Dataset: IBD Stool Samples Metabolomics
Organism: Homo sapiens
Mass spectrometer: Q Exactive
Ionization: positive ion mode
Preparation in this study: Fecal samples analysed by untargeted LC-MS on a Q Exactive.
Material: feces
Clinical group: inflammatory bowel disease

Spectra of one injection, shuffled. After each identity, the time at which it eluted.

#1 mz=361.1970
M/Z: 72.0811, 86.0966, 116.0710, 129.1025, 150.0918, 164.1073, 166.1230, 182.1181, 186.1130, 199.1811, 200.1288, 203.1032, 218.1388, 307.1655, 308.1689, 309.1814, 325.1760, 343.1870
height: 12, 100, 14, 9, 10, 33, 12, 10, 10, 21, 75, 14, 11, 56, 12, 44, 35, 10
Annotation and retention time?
Likely formula C16H28N2O7 ([M+H]+, ion C16H29N2O7+). Class: Carboxylic acids and derivatives. Confidence 0.87. tR 1.24 min.
Assigned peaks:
343.1870: C16H27N2O6+ loss of H2O
325.1760: C16H25N2O5+ loss of 2 H2O
307.1655: C16H23N2O4+ loss of 3 H2O
218.1388: C10H20NO4+
203.1032: C8H15N2O4+
200.1288: C10H18NO3+
199.1811: C11H23N2O+
186.1130: C9H16NO3+
182.1181: C10H16NO2+
166.1230: C10H16NO+
164.1073: C10H14NO+
150.0918: C9H12NO+
129.1025: C6H13N2O+
116.0710: C5H10NO2+
86.0966: C5H12N+
72.0811: C4H10N+

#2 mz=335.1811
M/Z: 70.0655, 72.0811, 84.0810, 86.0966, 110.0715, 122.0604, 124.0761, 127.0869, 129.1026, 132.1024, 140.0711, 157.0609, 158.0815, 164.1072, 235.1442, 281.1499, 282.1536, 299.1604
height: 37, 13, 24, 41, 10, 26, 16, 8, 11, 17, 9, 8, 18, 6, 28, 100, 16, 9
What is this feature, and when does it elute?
Likely formula C14H26N2O7 ([M+H]+, ion C14H27N2O7+). Confidence 0.70. tR 0.62 min.
Assigned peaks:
299.1604: C14H23N2O5+ loss of 2 H2O
281.1499: C14H21N2O4+ loss of 3 H2O
235.1442: C13H19N2O2+
164.1072: C10H14NO+
158.0815: C7H12NO3+
157.0609: C6H9N2O3+
140.0711: C7H10NO2+
132.1024: C6H14NO2+
129.1026: C6H13N2O+
127.0869: C6H11N2O+
124.0761: C7H10NO+
122.0604: C7H8NO+
86.0966: C5H12N+
84.0810: C5H10N+
72.0811: C4H10N+
70.0655: C4H8N+

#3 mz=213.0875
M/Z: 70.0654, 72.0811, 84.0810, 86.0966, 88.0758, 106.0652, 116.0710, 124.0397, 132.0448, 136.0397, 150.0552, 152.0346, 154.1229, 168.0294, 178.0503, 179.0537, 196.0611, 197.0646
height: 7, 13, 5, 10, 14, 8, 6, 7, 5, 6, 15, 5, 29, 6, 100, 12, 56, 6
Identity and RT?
The ion is C9H13N2O4+. Confidence 1.00. tR 1.06 min.
Assigned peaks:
196.0611: C9H10NO4+ loss of NH3
178.0503: C9H8NO3+ loss of H2O + NH3
168.0294: C7H6NO4+ loss of C2H7N
152.0346: C7H6NO3+ loss of C2H7NO
150.0552: C8H8NO2+ loss of CH5NO2
136.0397: C7H6NO2+ loss of C2H7NO2
132.0448: C8H6NO+ loss of CH7NO3
124.0397: C6H6NO2+ loss of C3H7NO2
116.0710: C5H10NO2+ loss of C4H3NO2
106.0652: C7H8N+
88.0758: C4H10NO+
84.0810: C5H10N+
72.0811: C4H10N+
70.0654: C4H8N+

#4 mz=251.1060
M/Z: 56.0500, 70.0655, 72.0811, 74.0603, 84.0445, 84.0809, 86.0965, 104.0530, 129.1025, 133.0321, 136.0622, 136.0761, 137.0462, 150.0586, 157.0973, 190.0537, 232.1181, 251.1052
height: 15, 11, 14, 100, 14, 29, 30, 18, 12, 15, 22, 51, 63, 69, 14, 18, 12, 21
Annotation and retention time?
The ion is C9H19N2O4S+. Class: Carboxylic acids and derivatives. Confidence 0.99. tR 0.38 min.
Assigned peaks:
251.1052: C9H19N2O4S+ precursor
190.0537: C7H12NO3S+ loss of C2H7NO
157.0973: C7H13N2O2+ loss of C2H6O2S
150.0586: C5H12NO2S+
136.0761: C8H10NO+
133.0321: C5H9O2S+
129.1025: C6H13N2O+
104.0530: C4H10NS+
86.0965: C5H12N+
84.0809: C5H10N+
84.0445: C4H6NO+
74.0603: C3H8NO+
72.0811: C4H10N+
70.0655: C4H8N+
56.0500: C3H6N+

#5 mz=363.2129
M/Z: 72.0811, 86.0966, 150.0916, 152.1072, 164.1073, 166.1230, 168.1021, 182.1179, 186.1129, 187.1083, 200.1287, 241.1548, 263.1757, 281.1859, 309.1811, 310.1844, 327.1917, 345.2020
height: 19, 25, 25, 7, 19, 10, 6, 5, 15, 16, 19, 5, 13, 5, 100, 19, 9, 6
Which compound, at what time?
Likely formula C16H30N2O7 ([M+H]+, ion C16H31N2O7+). Confidence 0.84. tR 1.02 min.
Assigned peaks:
345.2020: C16H29N2O6+ loss of H2O
327.1917: C16H27N2O5+ loss of 2 H2O
309.1811: C16H25N2O4+ loss of 3 H2O
281.1859: C15H25N2O3+ loss of CH6O4
263.1757: C15H23N2O2+
241.1548: C12H21N2O3+
200.1287: C10H18NO3+
187.1083: C8H15N2O3+
186.1129: C9H16NO3+
182.1179: C10H16NO2+
168.1021: C9H14NO2+
166.1230: C10H16NO+
164.1073: C10H14NO+
152.1072: C9H14NO+
150.0916: C9H12NO+
86.0966: C5H12N+
72.0811: C4H10N+

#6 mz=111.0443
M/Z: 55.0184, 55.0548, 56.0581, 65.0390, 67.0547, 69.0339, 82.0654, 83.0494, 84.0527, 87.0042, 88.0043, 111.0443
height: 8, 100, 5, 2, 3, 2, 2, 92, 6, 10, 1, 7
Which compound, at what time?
The ion is C6H7O2+. May be an in-source fragment. Confidence 1.00. tR 0.82 min.
Assigned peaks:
111.0443: C6H7O2+ precursor
83.0494: C5H7O+ loss of CO
55.0548: C4H7+ loss of C2O2
55.0184: C3H3O+ loss of C3H4O

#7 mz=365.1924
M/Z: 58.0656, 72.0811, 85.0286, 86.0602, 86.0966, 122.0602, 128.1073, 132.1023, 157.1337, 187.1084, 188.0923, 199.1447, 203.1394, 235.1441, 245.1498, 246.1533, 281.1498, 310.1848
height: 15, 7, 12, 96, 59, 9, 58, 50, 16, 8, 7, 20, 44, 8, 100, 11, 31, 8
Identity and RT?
Likely formula C15H28N2O8 ([M+H]+, ion C15H29N2O8+). Class: Carboxylic acids and derivatives. Confidence 0.95. tR 1.07 min.
Assigned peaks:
281.1498: C14H21N2O4+ loss of CH8O4
245.1498: C11H21N2O4+
235.1441: C13H19N2O2+
203.1394: C9H19N2O3+
199.1447: C10H19N2O2+
188.0923: C8H14NO4+
187.1084: C8H15N2O3+
157.1337: C8H17N2O+
132.1023: C6H14NO2+
128.1073: C7H14NO+
122.0602: C7H8NO+
86.0966: C5H12N+
86.0602: C4H8NO+
85.0286: C4H5O2+
72.0811: C4H10N+
58.0656: C3H8N+

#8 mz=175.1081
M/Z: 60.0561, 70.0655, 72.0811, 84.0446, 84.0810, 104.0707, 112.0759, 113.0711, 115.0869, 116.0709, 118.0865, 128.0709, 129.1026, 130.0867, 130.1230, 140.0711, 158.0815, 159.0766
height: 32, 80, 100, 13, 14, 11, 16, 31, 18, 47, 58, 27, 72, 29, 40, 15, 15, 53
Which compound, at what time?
The ion is C7H15N2O3+. Class: Carboxylic acids and derivatives. Confidence 1.00. tR 0.37 min.
Assigned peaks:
159.0766: C6H11N2O3+ loss of CH4
158.0815: C7H12NO3+ loss of NH3
140.0711: C7H10NO2+ loss of H2O + NH3
130.0867: C6H12NO2+ loss of CH3NO
129.1026: C6H13N2O+ loss of CH2O2
128.0709: C6H10NO2+ loss of CH5NO
118.0865: C5H12NO2+ loss of C2H3NO
116.0709: C5H10NO2+ loss of C2H5NO
115.0869: C5H11N2O+ loss of C2H4O2
113.0711: C5H9N2O+ loss of C2H6O2
112.0759: C6H10NO+ loss of CH5NO2
104.0707: C4H10NO2+ loss of C3H5NO
84.0810: C5H10N+ loss of C2H5NO3
84.0446: C4H6NO+ loss of C3H9NO2
72.0811: C4H10N+
70.0655: C4H8N+

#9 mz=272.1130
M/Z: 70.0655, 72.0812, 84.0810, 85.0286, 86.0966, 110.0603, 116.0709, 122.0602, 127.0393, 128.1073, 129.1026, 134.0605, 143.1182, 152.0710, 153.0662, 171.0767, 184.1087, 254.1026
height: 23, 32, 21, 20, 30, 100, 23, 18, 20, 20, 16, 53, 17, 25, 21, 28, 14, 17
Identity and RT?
Likely formula C12H17NO6 ([M+H]+, ion C12H18NO6+). Confidence 0.99. tR 0.70 min.
Chance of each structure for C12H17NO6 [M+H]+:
2-(4-hydroxyanilino)-6-(hydroxymethyl)oxane-3,4,5-triol, OCC1OC(Nc2ccc(O)cc2)C(O)C(O)C1O: 0.45
P-aminophenyl-alpha-galactopyranoside, Nc1ccc(OC2OC(CO)C(O)C(O)C2O)cc1: 0.18
not listed: 0.37
Assigned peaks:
254.1026: C12H16NO5+ loss of H2O
152.0710: C8H10NO2+
134.0605: C8H8NO+
128.1073: C7H14NO+
127.0393: C6H7O3+
122.0602: C7H8NO+
116.0709: C5H10NO2+
110.0603: C6H8NO+
86.0966: C5H12N+
85.0286: C4H5O2+
84.0810: C5H10N+
72.0812: C4H10N+
70.0655: C4H8N+

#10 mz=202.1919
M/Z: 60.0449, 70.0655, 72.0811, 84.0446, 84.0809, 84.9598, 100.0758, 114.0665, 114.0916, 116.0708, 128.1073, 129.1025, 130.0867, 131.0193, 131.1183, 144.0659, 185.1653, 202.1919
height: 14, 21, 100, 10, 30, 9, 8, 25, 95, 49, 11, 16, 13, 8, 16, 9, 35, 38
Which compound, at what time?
Likely formula C10H23N3O ([M+H]+, ion C10H24N3O+). Confidence 0.96. tR 0.25 min.
Chance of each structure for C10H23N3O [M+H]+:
N-[4-(4-aminobutylamino)butyl]acetamide, CC(=O)NCCCCNCCCCN: 0.19
N-[3-(4-aminobutylamino)propyl]propanamide, CCC(=O)NCCCNCCCCN (in silico): 0.09
not listed: 0.72
Assigned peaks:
202.1919: C10H24N3O+ precursor
185.1653: C10H21N2O+ loss of NH3
131.1183: C6H15N2O+ loss of C4H9N
129.1025: C6H13N2O+ loss of C4H11N
128.1073: C7H14NO+ loss of C3H10N2
114.0916: C6H12NO+ loss of C4H12N2
100.0758: C5H10NO+
84.0809: C5H10N+
84.0446: C4H6NO+
72.0811: C4H10N+
70.0655: C4H8N+
60.0449: C2H6NO+

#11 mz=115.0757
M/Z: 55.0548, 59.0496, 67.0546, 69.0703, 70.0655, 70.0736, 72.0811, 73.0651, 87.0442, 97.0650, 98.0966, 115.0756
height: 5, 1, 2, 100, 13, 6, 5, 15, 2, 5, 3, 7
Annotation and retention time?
Gamma-Caprolactone, C6H10O2, [M+H]+, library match (level 2). SMILES CCC1CCC(=O)O1. Class: Organoheterocyclic compounds > Lactones. tR 0.80 min.
Assigned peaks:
115.0756: C6H11O2+ precursor
97.0650: C6H9O+ loss of H2O
73.0651: C4H9O+ loss of C2H2O
69.0703: C5H9+ loss of CH2O2
67.0546: C5H7+ loss of CH4O2
55.0548: C4H7+ loss of C2H4O2

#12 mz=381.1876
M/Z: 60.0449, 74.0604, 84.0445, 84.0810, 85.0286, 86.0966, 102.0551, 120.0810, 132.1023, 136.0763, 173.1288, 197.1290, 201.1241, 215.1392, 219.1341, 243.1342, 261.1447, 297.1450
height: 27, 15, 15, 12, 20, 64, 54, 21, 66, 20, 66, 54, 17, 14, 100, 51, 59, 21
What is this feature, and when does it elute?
Likely formula C15H28N2O9 ([M+H]+, ion C15H29N2O9+). Class: Carboxylic acids and derivatives. Confidence 0.99. tR 0.93 min.
Assigned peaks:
297.1450: C14H21N2O5+ loss of CH8O4
261.1447: C11H21N2O5+
243.1342: C11H19N2O4+
219.1341: C9H19N2O4+
215.1392: C10H19N2O3+
201.1241: C9H17N2O3+
197.1290: C10H17N2O2+
173.1288: C8H17N2O2+
136.0763: C8H10NO+
132.1023: C6H14NO2+
120.0810: C8H10N+
102.0551: C4H8NO2+
86.0966: C5H12N+
85.0286: C4H5O2+
84.0810: C5H10N+
84.0445: C4H6NO+
74.0604: C3H8NO+
60.0449: C2H6NO+

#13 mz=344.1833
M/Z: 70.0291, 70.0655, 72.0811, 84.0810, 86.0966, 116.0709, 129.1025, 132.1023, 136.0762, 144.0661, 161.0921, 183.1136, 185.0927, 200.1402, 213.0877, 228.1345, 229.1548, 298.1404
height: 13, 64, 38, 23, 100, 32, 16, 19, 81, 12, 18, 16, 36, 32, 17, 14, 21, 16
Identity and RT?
Likely formula C15H25N3O6 ([M+H]+, ion C15H26N3O6+). Confidence 0.94. tR 1.18 min.
Assigned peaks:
298.1404: C13H20N3O5+ loss of C2H6O
229.1548: C11H21N2O3+
228.1345: C10H18N3O3+
213.0877: C9H13N2O4+
200.1402: C9H18N3O2+
185.0927: C8H13N2O3+
183.1136: C9H15N2O2+
161.0921: C6H13N2O3+
144.0661: C6H10NO3+
136.0762: C8H10NO+
132.1023: C6H14NO2+
129.1025: C6H13N2O+
116.0709: C5H10NO2+
86.0966: C5H12N+
84.0810: C5H10N+
72.0811: C4H10N+
70.0655: C4H8N+
70.0291: C3H4NO+

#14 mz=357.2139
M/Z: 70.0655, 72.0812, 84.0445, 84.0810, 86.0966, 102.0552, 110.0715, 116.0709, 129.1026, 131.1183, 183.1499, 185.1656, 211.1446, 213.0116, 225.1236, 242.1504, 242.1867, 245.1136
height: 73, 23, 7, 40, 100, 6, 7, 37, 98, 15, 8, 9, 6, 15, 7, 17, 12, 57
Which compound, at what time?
Likely formula C16H28N4O5 ([M+H]+, ion C16H29N4O5+). Confidence 0.94. tR 0.92 min.
Assigned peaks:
245.1136: C10H17N2O5+
242.1867: C12H24N3O2+
242.1504: C11H20N3O3+
225.1236: C11H17N2O3+
211.1446: C11H19N2O2+
185.1656: C10H21N2O+
183.1499: C10H19N2O+
131.1183: C6H15N2O+
129.1026: C6H13N2O+
116.0709: C5H10NO2+
110.0715: C5H8N3+
102.0552: C4H8NO2+
86.0966: C5H12N+
84.0810: C5H10N+
84.0445: C4H6NO+
72.0812: C4H10N+
70.0655: C4H8N+

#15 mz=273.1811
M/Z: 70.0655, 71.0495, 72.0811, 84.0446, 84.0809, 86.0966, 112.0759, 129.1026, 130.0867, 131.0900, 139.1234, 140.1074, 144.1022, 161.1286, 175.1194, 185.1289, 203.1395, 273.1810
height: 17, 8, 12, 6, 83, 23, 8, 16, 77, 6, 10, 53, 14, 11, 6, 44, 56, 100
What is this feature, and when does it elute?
Likely formula C13H24N2O4 ([M+H]+, ion C13H25N2O4+). Class: Carboxylic acids and derivatives. Confidence 0.98. tR 0.43 min.
Chance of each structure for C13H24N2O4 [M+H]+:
CCCC(=O)NC(CCCCNC(=O)CC)C(=O)O (in silico): 0.10
CCCC(=O)NCCCCC(NC(=O)CC)C(=O)O (in silico): 0.05
not listed: 0.85
Assigned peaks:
273.1810: C13H25N2O4+ precursor
203.1395: C9H19N2O3+ loss of C4H6O
185.1289: C9H17N2O2+ loss of C4H8O2
161.1286: C7H17N2O2+
144.1022: C7H14NO2+
140.1074: C8H14NO+
139.1234: C8H15N2+
130.0867: C6H12NO2+
129.1026: C6H13N2O+
112.0759: C6H10NO+
86.0966: C5H12N+
84.0809: C5H10N+
84.0446: C4H6NO+
72.0811: C4H10N+
71.0495: C4H7O+
70.0655: C4H8N+

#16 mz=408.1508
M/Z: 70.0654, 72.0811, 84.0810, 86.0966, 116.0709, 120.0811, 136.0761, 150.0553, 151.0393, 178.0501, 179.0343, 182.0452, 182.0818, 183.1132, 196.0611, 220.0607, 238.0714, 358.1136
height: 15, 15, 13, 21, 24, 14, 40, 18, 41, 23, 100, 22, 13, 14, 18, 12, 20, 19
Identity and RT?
The ion is C16H26NO11+. Class: Organooxygen compounds. Confidence 0.98. tR 1.10 min.
Assigned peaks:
358.1136: C15H20NO9+ loss of CH6O2
220.0607: C11H10NO4+
196.0611: C9H10NO4+
182.0818: C9H12NO3+
182.0452: C8H8NO4+
179.0343: C9H7O4+
178.0501: C9H8NO3+
151.0393: C8H7O3+
150.0553: C8H8NO2+
136.0761: C8H10NO+
120.0811: C8H10N+
116.0709: C5H10NO2+
86.0966: C5H12N+
84.0810: C5H10N+
72.0811: C4H10N+
70.0654: C4H8N+

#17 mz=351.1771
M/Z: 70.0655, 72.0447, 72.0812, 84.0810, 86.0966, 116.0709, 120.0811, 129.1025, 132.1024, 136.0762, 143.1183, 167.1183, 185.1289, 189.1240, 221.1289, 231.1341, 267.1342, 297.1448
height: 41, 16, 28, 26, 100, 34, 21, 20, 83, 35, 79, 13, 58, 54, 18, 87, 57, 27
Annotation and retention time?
Likely formula C14H26N2O8 ([M+H]+, ion C14H27N2O8+). Class: Carboxylic acids and derivatives. Confidence 0.98. tR 0.72 min.
Assigned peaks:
297.1448: C14H21N2O5+ loss of 3 H2O
267.1342: C13H19N2O4+ loss of CH8O4
231.1341: C10H19N2O4+
221.1289: C12H17N2O2+
189.1240: C8H17N2O3+
185.1289: C9H17N2O2+
167.1183: C9H15N2O+
143.1183: C7H15N2O+
136.0762: C8H10NO+
132.1024: C6H14NO2+
129.1025: C6H13N2O+
120.0811: C8H10N+
116.0709: C5H10NO2+
86.0966: C5H12N+
84.0810: C5H10N+
72.0812: C4H10N+
72.0447: C3H6NO+
70.0655: C4H8N+

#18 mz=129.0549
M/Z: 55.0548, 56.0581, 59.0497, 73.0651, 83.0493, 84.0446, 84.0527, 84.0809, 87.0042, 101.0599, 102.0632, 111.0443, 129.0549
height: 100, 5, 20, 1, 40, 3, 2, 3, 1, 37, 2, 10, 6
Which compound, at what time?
The ion is C6H9O3+. Class: Lactones. Confidence 1.00. tR 0.81 min.
Assigned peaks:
129.0549: C6H9O3+ precursor
111.0443: C6H7O2+ loss of H2O
101.0599: C5H9O2+ loss of CO
83.0493: C5H7O+ loss of CH2O2
59.0497: C3H7O+ loss of C3H2O2
55.0548: C4H7+ loss of C2H2O3

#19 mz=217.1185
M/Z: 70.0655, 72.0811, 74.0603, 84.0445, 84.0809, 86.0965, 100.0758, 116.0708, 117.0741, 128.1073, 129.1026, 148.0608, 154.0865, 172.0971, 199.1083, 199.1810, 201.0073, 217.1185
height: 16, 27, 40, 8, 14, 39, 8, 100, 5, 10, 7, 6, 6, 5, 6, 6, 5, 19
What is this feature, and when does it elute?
Likely formula C9H16N2O4 ([M+H]+, ion C9H17N2O4+). Class: Carboxylic acids and derivatives. Confidence 0.96. tR 0.30 min.
Chance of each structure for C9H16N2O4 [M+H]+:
H-thr-pro-oh, CC(O)C(N)C(=O)N1CCCC1C(=O)O: 0.45
not listed: 0.55
Assigned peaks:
217.1185: C9H17N2O4+ precursor
199.1083: C9H15N2O3+ loss of H2O
172.0971: C8H14NO3+ loss of CH3NO
154.0865: C8H12NO2+ loss of CH5NO2
148.0608: C5H10NO4+ loss of C4H7N
129.1026: C6H13N2O+ loss of C3H4O3
128.1073: C7H14NO+ loss of C2H3NO3
116.0708: C5H10NO2+
100.0758: C5H10NO+
86.0965: C5H12N+
84.0809: C5H10N+
84.0445: C4H6NO+
74.0603: C3H8NO+
72.0811: C4H10N+
70.0655: C4H8N+

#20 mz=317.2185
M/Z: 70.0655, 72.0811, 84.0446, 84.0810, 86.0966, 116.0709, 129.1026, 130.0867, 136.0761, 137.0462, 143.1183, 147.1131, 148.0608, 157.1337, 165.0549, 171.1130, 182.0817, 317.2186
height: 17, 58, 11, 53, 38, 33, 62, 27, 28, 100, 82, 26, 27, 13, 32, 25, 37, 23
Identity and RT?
Likely formula C14H28N4O4 ([M+H]+, ion C14H29N4O4+). Class: Polypeptides. Confidence 0.98. tR 0.32 min.
Chance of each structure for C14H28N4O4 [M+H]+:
glycylisoleucyllysine, CCC(C)C(NC(=O)CN)C(=O)NC(CCCCN)C(=O)O: 0.06
leucylglycyllysine, CC(C)CC(N)C(=O)NCC(=O)NC(CCCCN)C(=O)O: 0.03
isoleucylglycyllysine, CCC(C)C(N)C(=O)NCC(=O)NC(CCCCN)C(=O)O: 0.03
not listed: 0.88
Assigned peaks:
317.2186: C14H29N4O4+ precursor
171.1130: C8H15N2O2+
165.0549: C9H9O3+
157.1337: C8H17N2O+
148.0608: C5H10NO4+
147.1131: C6H15N2O2+
143.1183: C7H15N2O+
137.0462: C5H5N4O+
136.0761: C8H10NO+
130.0867: C6H12NO2+
129.1026: C6H13N2O+
116.0709: C5H10NO2+
86.0966: C5H12N+
84.0810: C5H10N+
84.0446: C4H6NO+
72.0811: C4H10N+
70.0655: C4H8N+

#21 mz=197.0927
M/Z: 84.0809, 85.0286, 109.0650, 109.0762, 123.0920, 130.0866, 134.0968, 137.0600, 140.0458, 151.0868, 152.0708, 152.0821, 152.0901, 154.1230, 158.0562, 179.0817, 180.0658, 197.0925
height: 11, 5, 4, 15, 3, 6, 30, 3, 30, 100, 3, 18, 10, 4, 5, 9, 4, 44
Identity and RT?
The ion is C9H13N2O3+. Confidence 0.98. tR 0.96 min.
Assigned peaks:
197.0925: C9H13N2O3+ precursor
179.0817: C9H11N2O2+ loss of H2O
151.0868: C8H11N2O+ loss of CH2O2
130.0866: C6H12NO2+ loss of C3HNO
109.0762: C6H9N2+ loss of C3H4O3
85.0286: C4H5O2+
84.0809: C5H10N+

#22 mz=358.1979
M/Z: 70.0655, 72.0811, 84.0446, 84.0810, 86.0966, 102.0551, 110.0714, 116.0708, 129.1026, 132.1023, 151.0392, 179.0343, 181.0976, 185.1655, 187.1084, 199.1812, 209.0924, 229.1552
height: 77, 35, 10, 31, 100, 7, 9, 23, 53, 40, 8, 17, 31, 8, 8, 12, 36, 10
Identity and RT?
Likely formula C16H27N3O6 ([M+H]+, ion C16H28N3O6+). Class: Carboxylic acids and derivatives. Confidence 0.96. tR 1.13 min.
Chance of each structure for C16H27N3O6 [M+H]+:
Pro-Glu-Ile, CCC(C)C(NC(=O)C(CCC(=O)O)NC(=O)C1CCCN1)C(=O)O: 0.12
Glu-Ile-Pro, CCC(C)C(NC(=O)C(N)CCC(=O)O)C(=O)N1CCCC1C(=O)O: 0.03
not listed: 0.85
Assigned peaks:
229.1552: C11H21N2O3+
209.0924: C10H13N2O3+
199.1812: C11H23N2O+
187.1084: C8H15N2O3+
185.1655: C10H21N2O+
181.0976: C9H13N2O2+
179.0343: C9H7O4+
151.0392: C8H7O3+
132.1023: C6H14NO2+
129.1026: C6H13N2O+
116.0708: C5H10NO2+
110.0714: C5H8N3+
102.0551: C4H8NO2+
86.0966: C5H12N+
84.0810: C5H10N+
84.0446: C4H6NO+
72.0811: C4H10N+
70.0655: C4H8N+

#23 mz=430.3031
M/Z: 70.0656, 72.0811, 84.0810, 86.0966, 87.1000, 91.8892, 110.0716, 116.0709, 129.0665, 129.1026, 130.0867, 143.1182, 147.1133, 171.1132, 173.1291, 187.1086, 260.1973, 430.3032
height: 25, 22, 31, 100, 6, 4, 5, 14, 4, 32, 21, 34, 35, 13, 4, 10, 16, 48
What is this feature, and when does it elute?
Likely formula C20H39N5O5 ([M+H]+, ion C20H40N5O5+). Class: Polypeptides. Confidence 0.96. tR 1.17 min.
Assigned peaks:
430.3032: C20H40N5O5+ precursor
260.1973: C12H26N3O3+
187.1086: C8H15N2O3+
173.1291: C8H17N2O2+
171.1132: C8H15N2O2+
147.1133: C6H15N2O2+
143.1182: C7H15N2O+
130.0867: C6H12NO2+
129.1026: C6H13N2O+
129.0665: C5H9N2O2+
116.0709: C5H10NO2+
110.0716: C5H8N3+
86.0966: C5H12N+
84.0810: C5H10N+
72.0811: C4H10N+
70.0656: C4H8N+

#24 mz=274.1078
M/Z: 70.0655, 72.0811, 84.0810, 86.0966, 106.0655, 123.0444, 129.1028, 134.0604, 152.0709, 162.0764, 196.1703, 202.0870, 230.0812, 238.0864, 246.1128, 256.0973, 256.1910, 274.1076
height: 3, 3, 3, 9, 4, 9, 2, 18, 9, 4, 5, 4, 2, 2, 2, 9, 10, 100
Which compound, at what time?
The ion is C15H16NO4+. May be an in-source fragment. Confidence 0.98. tR 1.30 min.
Assigned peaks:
274.1076: C15H16NO4+ precursor
256.0973: C15H14NO3+ loss of H2O
246.1128: C14H16NO3+ loss of CO
238.0864: C15H12NO2+ loss of 2 H2O
230.0812: C13H12NO3+ loss of C2H4O
202.0870: C12H12NO2+ loss of C3H4O2
152.0709: C8H10NO2+
134.0604: C8H8NO+
123.0444: C7H7O2+
106.0655: C7H8N+
84.0810: C5H10N+
72.0811: C4H10N+
70.0655: C4H8N+

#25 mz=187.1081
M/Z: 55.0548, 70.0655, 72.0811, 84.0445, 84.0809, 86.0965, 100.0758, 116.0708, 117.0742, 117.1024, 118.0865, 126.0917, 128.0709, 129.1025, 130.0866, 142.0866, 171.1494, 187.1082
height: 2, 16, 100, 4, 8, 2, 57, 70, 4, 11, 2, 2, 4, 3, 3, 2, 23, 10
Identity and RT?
Likely formula C8H14N2O3 ([M+H]+, ion C8H15N2O3+). Class: Carboxylic acids and derivatives. Confidence 0.94. tR 0.28 min.
Chance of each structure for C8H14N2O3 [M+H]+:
Alanyl-proline, CC(N)C(=O)N1CCCC1C(=O)O: 0.47
1-[2-(methylamino)acetyl]pyrrolidine-2-carboxylic acid, CNCC(=O)N1CCCC1C(=O)O: 0.04
not listed: 0.49
Assigned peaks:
187.1082: C8H15N2O3+ precursor
117.1024: C5H13N2O+ loss of C3H2O2
116.0708: C5H10NO2+ loss of C3H5NO
100.0758: C5H10NO+ loss of C3H5NO2
84.0809: C5H10N+
84.0445: C4H6NO+
72.0811: C4H10N+
70.0655: C4H8N+

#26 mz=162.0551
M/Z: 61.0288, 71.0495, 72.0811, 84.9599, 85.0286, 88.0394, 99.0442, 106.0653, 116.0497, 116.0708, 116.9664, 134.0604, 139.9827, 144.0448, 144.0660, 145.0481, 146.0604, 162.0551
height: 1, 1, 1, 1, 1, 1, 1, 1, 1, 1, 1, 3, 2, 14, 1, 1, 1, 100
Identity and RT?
The ion is C9H8NO2+. Confidence 1.00. tR 0.77 min.
Assigned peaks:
162.0551: C9H8NO2+ precursor
144.0448: C9H6NO+ loss of H2O
134.0604: C8H8NO+ loss of CO
116.0497: C8H6N+ loss of CH2O2
85.0286: C4H5O2+ loss of C5H3N

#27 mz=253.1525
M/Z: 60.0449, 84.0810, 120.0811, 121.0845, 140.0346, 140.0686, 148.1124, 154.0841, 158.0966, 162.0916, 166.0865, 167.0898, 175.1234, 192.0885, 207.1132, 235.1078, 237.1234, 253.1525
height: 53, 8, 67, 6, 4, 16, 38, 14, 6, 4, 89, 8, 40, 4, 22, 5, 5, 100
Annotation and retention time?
Likely formula C11H22N2O3 ([M+Na]+, ion C11H22N2NaO3+). Class: Carboxylic acids and derivatives. Confidence 0.96. tR 0.81 min.
Chance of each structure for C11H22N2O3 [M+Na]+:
ValylIsoleucine, CCC(C)C(NC(=O)C(N)C(C)C)C(=O)O: 0.05
Valylleucine, CC(C)CC(NC(=O)C(N)C(C)C)C(=O)O: 0.04
H-Ile-Val-OH, CCC(C)C(N)C(=O)NC(C(=O)O)C(C)C: 0.03
Leucylvaline, CC(C)CC(N)C(=O)NC(C(=O)O)C(C)C: 0.03
not listed: 0.85
Assigned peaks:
253.1525: C11H22N2NaO3+ precursor
175.1234: C11H15N2+ loss of H7NaO3
166.0865: C9H12NO2+ loss of C2H10NNaO
162.0916: C10H12NO+ loss of CH10NNaO2
158.0966: C11H12N+ loss of H10NNaO3
154.0841: C6H13NNaO2+ loss of C5H9NO
148.1124: C10H14N+
140.0686: C5H11NNaO2+
120.0811: C8H10N+
84.0810: C5H10N+
60.0449: C2H6NO+

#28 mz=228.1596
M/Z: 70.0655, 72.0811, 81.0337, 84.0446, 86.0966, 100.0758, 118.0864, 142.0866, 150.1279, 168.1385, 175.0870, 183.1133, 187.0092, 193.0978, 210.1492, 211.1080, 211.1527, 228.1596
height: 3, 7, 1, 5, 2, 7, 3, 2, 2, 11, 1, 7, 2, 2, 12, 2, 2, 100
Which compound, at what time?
Likely formula C12H21NO3 ([M+H]+, ion C12H22NO3+). Confidence 0.92. tR 0.37 min.
Assigned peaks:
228.1596: C12H22NO3+ precursor
210.1492: C12H20NO2+ loss of H2O
168.1385: C10H18NO+ loss of C2H4O2
150.1279: C10H16N+ loss of C2H6O3
142.0866: C7H12NO2+ loss of C5H10O
118.0864: C5H12NO2+
100.0758: C5H10NO+
86.0966: C5H12N+
84.0446: C4H6NO+
81.0337: C5H5O+
72.0811: C4H10N+
70.0655: C4H8N+
